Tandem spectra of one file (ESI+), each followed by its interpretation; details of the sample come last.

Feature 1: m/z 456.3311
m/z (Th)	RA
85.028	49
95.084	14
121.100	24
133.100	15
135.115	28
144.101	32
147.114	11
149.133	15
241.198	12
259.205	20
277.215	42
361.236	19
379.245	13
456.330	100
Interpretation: CAR 18:2;O2, C25H45NO6, [M+H]+; acylcarnitine by its class-specific fragments. Only the carbons, unsaturation and extra oxygens of the chain are known. tR 167 s.
Peak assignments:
- m/z 85.028 C4H5O2+
- m/z 121.100 C9H13+
- m/z 133.100 C10H13+
- m/z 135.115 C10H15+
- m/z 144.101 C7H14NO2+
- m/z 277.215 C18H29O2+
- m/z 361.236 C22H33O4+
- m/z 379.245 C22H35O5+
- m/z 456.330 C25H46NO6+ (precursor)

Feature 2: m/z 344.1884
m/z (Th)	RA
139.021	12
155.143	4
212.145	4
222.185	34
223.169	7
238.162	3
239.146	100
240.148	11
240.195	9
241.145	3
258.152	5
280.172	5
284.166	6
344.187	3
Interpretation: Tentative composition C17H30NO4S+. Confidence 0.57. tR 153 s.
Peak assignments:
- m/z 139.021 C7H7OS+
- m/z 155.143 C10H19O+
- m/z 212.145 C12H22NS+
- m/z 222.185 C14H24NO+
- m/z 223.169 C14H23O2+
- m/z 239.146 C14H23OS+
- m/z 240.195 C14H26NO2+
- m/z 258.152 C13H24NO2S+
- m/z 280.172 C16H26NOS+
- m/z 284.166 C15H26NO2S+
- m/z 344.187 C17H30NO4S+ (precursor)

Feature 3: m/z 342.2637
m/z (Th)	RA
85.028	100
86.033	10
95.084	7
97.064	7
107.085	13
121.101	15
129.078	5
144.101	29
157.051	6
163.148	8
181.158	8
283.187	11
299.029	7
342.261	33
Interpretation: acylcarnitine; CAR 12:1; C19H35NO4; [M+H]+. Double-bond position and branching are not determined. tR 162 s.
Peak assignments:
- m/z 85.028 C4H5O2+
- m/z 97.064 C6H9O+
- m/z 107.085 C8H11+
- m/z 121.101 C9H13+
- m/z 144.101 C7H14NO2+
- m/z 181.158 C12H21O+
- m/z 342.261 C19H36NO4+ (precursor)

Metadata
Source: Mus musculus
Acquired on: impact
Sample: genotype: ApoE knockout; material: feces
Title: ApoE-Knockout Mice Hypoxia Antibiotics
